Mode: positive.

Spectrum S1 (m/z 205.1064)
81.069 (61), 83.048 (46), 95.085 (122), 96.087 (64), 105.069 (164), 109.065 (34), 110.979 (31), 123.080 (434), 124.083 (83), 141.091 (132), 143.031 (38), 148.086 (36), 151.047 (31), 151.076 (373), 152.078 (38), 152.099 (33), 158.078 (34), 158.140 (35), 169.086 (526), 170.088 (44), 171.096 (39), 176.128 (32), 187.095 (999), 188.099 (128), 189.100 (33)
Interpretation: Ion C9H17O5+, likely [M+H]+ of C9H16O5; structure open. Estimated probability 0.95. Elutes at 122 s.
Fragment ions: 81.069: C6H9+; 83.048: C5H7O+; 95.085: C7H11+; 105.069: C8H9+; 123.080: C8H11O+ (CH6O4 lost); 141.091: C8H13O2+ (CH2O2 + H2O lost); 151.076: C9H11O2+ (3 H2O lost); 187.095: C9H15O4+ (H2O lost)

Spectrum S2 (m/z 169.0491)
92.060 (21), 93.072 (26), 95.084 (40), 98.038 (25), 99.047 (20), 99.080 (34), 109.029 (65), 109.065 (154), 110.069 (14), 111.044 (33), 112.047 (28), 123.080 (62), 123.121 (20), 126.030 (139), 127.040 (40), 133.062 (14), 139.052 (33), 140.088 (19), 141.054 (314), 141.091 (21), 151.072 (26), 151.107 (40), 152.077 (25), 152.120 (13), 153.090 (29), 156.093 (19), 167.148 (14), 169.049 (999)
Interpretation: Ion C8H9O4+, likely [M+H]+ of C8H8O4; structure open. Estimated probability 0.93. Elutes at 127 s.
Fragment ions: 111.044: C6H7O2+ (C2H2O2 lost); 126.030: C6H6O3+•; 141.054: C7H9O3+ (CO lost); 169.049: C8H9O4+ (precursor)

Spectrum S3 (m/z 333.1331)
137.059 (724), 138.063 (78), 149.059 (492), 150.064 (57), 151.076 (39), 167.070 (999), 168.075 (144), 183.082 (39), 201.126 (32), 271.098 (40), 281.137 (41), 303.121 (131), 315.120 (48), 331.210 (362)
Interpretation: Ion formula C18H21O6+; adduct and structure open. Estimated probability 1.00. Elutes at 136 s.
Fragment ions: 137.059: C8H9O2+; 149.059: C9H9O2+; 167.070: C9H11O3+; 303.121: C17H19O5+ (CH2O lost); 315.120: C18H19O5+ (H2O lost)

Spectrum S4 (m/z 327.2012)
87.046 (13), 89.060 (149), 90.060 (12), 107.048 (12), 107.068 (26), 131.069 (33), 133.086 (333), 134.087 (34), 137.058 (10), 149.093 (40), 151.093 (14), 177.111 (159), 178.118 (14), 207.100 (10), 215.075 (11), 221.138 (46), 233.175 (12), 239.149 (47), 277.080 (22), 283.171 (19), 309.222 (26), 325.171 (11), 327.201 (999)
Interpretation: Best structure, with high confidence: heptaethylene glycol, OCCOCCOCCOCCOCCOCCOCCO (C14H30O8, [M+H]+). Class: Organooxygen compounds. Estimated probability 0.92. Elutes at 140 s.
Candidates for C14H30O8 [M+H]+, with the chance of each: 92% heptaethylene glycol, OCCOCCOCCOCCOCCOCCOCCO; 8% other
Fragment ions: 89.060: C4H9O2+ (piece *CCOCCO); 131.069: C6H11O3+; 133.086: C6H13O3+ (piece *CCOCCOCCO); 177.111: C8H17O4+ (piece *CCOCCOCCOCCO); 221.138: C10H21O5+ (piece *CCOCCOCCOCCOCCO); 239.149: C10H23O6+ (piece *OCCOCCOCCOCCOCCO); 327.201: C14H31O8+ (precursor)

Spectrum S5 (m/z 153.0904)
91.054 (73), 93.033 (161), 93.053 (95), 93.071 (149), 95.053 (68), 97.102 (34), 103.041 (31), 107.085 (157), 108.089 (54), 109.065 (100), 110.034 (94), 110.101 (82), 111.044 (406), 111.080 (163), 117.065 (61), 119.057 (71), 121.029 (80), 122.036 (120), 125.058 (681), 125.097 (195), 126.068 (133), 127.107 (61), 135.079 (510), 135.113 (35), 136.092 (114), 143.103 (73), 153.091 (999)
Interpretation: Ion formula C9H13O2+; adduct and structure open. Estimated probability 1.00. Elutes at 149 s.
Fragment ions: 91.054: C7H7+ (C2H6O2 lost); 93.033: C6H5O+ (C3H8O lost); 97.102: C7H13+ (C2O2 lost); 107.085: C8H11+ (CH2O2 lost); 109.065: C7H9O+ (C2H4O lost); 111.044: C6H7O2+ (C3H6 lost); 111.080: C7H11O+ (C2H2O lost); 125.058: C7H9O2+ (C2H4 lost); 135.079: C9H11O+ (H2O lost); 153.091: C9H13O2+ (precursor)

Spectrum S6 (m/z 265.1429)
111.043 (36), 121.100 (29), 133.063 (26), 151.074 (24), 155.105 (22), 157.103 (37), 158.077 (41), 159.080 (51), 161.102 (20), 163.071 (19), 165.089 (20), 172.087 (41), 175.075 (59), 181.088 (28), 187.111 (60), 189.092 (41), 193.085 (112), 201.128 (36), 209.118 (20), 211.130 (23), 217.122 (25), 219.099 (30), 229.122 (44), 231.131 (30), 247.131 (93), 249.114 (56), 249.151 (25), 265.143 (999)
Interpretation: Ion formula C15H21O4+; adduct and structure open. Estimated probability 1.00. Elutes at 158 s.
Fragment ions: 111.043: C6H7O2+; 121.100: C9H13+; 133.063: C9H9O+; 151.074: C9H11O2+; 155.105: C9H15O2+; 159.080: C11H11O+; 165.089: C10H13O2+; 172.087: C12H12O+•; 175.075: C11H11O2+ (C4H10O2 lost); 187.111: C13H15O+ (C2H6O3 lost); 193.085: C11H13O3+ (C4H8O lost); 211.130: C12H19O3+ (C3H2O lost); 217.122: C14H17O2+ (CH4O2 lost); 219.099: C13H15O3+ (C2H6O lost); 229.122: C15H17O2+ (2 H2O lost); 247.131: C15H19O3+ (H2O lost); 265.143: C15H21O4+ (precursor)

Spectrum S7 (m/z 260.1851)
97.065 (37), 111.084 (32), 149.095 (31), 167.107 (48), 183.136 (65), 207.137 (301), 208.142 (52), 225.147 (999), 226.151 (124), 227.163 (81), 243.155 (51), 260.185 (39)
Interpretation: Ion formula C13H26NO4+; adduct and structure open. Estimated probability 0.96. Elutes at 192 s.
Fragment ions: 183.136: C11H19O2+ (C2H7NO2 lost); 207.137: C13H19O2+ (2 H2O + NH3 lost); 225.147: C13H21O3+ (H2O + NH3 lost); 260.185: C13H26NO4+ (precursor)

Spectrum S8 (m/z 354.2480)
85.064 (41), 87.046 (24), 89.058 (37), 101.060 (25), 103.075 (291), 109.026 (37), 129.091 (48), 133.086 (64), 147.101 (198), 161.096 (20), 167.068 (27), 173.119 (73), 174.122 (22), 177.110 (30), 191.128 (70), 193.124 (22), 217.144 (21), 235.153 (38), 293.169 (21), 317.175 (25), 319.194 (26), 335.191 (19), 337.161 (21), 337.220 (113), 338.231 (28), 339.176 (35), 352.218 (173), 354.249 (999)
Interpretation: Ion formula C16H36NO7+; adduct and structure open. Class: Organooxygen compounds. Estimated probability 0.98. Elutes at 211 s.
Fragment ions: 85.064: C5H9O+; 89.058: C4H9O2+; 101.060: C5H9O2+; 103.075: C5H11O2+; 129.091: C7H13O2+; 133.086: C6H13O3+; 147.101: C7H15O3+; 161.096: C11H13O+; 167.068: C9H11O3+; 173.119: C12H15N+•; 177.110: C8H17O4+; 191.128: C9H19O4+; 235.153: C11H23O5+; 337.220: C16H33O7+ (NH3 lost); 354.249: C16H36NO7+ (precursor)

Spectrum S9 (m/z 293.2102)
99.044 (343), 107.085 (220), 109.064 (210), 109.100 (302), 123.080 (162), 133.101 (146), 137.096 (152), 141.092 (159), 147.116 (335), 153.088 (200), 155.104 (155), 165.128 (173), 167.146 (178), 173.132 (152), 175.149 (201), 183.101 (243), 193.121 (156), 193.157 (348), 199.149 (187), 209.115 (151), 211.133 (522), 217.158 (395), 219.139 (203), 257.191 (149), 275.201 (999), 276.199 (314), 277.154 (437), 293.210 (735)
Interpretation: Ion formula C18H29O3+; adduct and structure open. Estimated probability 0.98. Elutes at 213 s.
Fragment ions: 99.044: C5H7O2+; 107.085: C8H11+; 109.064: C7H9O+; 109.100: C8H13+; 123.080: C8H11O+; 133.101: C10H13+; 137.096: C9H13O+; 147.116: C11H15+; 165.128: C11H17O+; 173.132: C13H17+; 175.149: C13H19+; 183.101: C10H15O3+; 193.121: C12H17O2+; 193.157: C13H21O+; 209.115: C12H17O3+ (C6H12 lost); 211.133: C12H19O3+ (C6H10 lost); 217.158: C15H21O+ (C3H8O2 lost); 275.201: C18H27O2+ (H2O lost); 293.210: C18H29O3+ (precursor)

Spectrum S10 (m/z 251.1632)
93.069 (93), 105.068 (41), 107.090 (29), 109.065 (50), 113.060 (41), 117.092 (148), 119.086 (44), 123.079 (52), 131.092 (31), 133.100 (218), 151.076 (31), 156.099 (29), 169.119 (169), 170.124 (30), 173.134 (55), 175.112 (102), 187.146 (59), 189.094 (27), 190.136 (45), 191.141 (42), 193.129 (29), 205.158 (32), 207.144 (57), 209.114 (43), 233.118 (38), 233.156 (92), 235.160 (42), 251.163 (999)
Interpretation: Ion formula C15H23O3+; adduct and structure open. Estimated probability 0.99. Elutes at 247 s.
Fragment ions: 93.069: C7H9+; 109.065: C7H9O+; 113.060: C6H9O2+; 117.092: C6H13O2+; 119.086: C9H11+; 123.079: C8H11O+; 133.100: C10H13+; 151.076: C9H11O2+; 175.112: C12H15O+ (C3H8O2 lost); 187.146: C14H19+ (CH2O2 + H2O lost); 191.141: C13H19O+ (C2H4O2 lost); 205.158: C14H21O+ (CH2O2 lost); 251.163: C15H23O3+ (precursor)

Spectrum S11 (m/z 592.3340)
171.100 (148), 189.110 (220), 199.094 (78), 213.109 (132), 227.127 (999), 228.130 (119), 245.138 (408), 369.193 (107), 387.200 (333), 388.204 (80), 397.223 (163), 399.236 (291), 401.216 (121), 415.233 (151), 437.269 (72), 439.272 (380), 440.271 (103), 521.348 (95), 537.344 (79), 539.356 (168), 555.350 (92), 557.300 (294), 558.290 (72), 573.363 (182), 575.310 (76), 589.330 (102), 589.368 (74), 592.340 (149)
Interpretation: Ion formula C28H50NO12+; adduct and structure open. Estimated probability 0.98. Elutes at 308 s.
Fragment ions: 171.100: C9H15O3+; 189.110: C9H17O4+; 199.094: C10H15O4+; 227.127: C12H19O4+; 245.138: C12H21O5+; 387.200: C19H31O8+; 397.223: C21H33O7+; 399.236: C21H35O7+; 401.216: C20H33O8+; 415.233: C21H35O8+; 437.269: C21H41O9+; 558.290: C27H44NO11+ (CH6O lost)

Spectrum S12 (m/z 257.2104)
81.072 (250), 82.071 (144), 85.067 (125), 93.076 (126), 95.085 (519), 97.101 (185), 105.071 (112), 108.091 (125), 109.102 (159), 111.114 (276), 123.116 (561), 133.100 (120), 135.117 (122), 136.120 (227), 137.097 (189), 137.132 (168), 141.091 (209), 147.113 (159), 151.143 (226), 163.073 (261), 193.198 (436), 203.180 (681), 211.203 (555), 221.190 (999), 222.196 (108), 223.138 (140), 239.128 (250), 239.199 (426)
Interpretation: Ion formula C15H29O3+; adduct and structure open. Estimated probability 0.99. Elutes at 350 s.
Fragment ions: 95.085: C7H11+; 97.101: C7H13+; 109.102: C8H13+; 123.116: C9H15+; 133.100: C10H13+; 135.117: C10H15+; 137.132: C10H17+; 141.091: C8H13O2+; 203.180: C15H23+ (3 H2O lost); 211.203: C14H27O+ (CH2O2 lost); 221.190: C15H25O+ (2 H2O lost); 239.199: C15H27O2+ (H2O lost)

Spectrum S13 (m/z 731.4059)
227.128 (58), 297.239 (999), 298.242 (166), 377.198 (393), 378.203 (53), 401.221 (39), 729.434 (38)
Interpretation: Ion formula C32H68NaO12S2+; adduct and structure open. Estimated probability 0.95. Elutes at 358 s.
Candidates for C16H34O6S [2M+Na]+, with the chance of each: 30% 2-(2-dodecoxyethoxy)ethyl hydrogen sulfate, CCCCCCCCCCCCOCCOCCOS(=O)(=O)O; 70% other
Fragment ions: 227.128: C12H19O4+

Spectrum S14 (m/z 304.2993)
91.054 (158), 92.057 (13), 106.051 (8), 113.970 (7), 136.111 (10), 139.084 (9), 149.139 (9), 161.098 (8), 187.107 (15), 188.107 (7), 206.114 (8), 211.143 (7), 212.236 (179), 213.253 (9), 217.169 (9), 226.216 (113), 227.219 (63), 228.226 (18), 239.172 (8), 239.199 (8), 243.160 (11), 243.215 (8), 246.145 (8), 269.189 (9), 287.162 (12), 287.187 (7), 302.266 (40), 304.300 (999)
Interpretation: Ion formula C21H38N+; adduct and structure open. Class: Benzene and substituted derivatives. Estimated probability 1.00. Elutes at 359 s.
Fragment ions: 91.054: C7H7+; 136.111: C9H14N+; 212.236: C14H30N+ (C7H8 lost); 304.300: C21H38N+ (precursor)

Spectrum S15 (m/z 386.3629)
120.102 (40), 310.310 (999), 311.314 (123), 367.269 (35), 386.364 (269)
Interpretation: Ion C23H48NO3+, likely [M+H]+ of C23H47NO3; structure open. Estimated probability 0.99. Elutes at 468 s.
Candidates for C23H47NO3 [M+H]+, with the chance of each: 25% N-[2-(2-methoxyethoxy)ethyl]octadecanamide, CCCCCCCCCCCCCCCCCC(=O)NCCOCCOC; 75% other
Fragment ions: 120.102: C5H14NO2+; 310.310: C20H40NO+ (C3H8O2 lost); 386.364: C23H48NO3+ (precursor)

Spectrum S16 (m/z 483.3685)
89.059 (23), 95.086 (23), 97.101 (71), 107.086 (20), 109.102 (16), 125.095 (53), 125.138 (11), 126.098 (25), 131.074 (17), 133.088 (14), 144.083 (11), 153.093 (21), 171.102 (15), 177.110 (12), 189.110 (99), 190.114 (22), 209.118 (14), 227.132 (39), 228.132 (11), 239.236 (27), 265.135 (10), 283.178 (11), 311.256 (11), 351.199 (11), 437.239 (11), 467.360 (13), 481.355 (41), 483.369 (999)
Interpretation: Ion formula C28H51O6+; adduct and structure open. Possibly formed in the source. Estimated probability 0.92. Elutes at 487 s.
Fragment ions: 95.086: C7H11+; 97.101: C7H13+; 107.086: C8H11+; 109.102: C8H13+; 125.095: C8H13O+; 171.102: C9H15O3+; 189.110: C9H17O4+; 209.118: C12H17O3+; 239.236: C16H31O+; 311.256: C19H35O3+; 483.369: C28H51O6+ (precursor)

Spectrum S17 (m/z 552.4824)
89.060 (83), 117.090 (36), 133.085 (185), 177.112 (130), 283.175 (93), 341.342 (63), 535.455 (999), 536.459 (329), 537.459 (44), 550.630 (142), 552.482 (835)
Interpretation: Ion C30H66NO7+, likely [M+NH4]+ of C30H62O7; structure open. Estimated probability 0.97. Elutes at 532 s.
Candidates for C30H62O7 [M+NH4]+, with the chance of each: 49% CCCCCCCCCCCCCCCCCCOCCOCCOCCOCCOCCOCCO; 51% other
Fragment ions: 283.175: C12H27O7+; 535.455: C30H63O7+ (NH3 lost); 552.482: C30H66NO7+ (precursor)

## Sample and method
Study organism: Homo sapiens
Instrument: maXis
Preparation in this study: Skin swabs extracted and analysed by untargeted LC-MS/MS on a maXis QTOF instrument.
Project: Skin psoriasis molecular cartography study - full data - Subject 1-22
Tags: Skin, Psoriasis
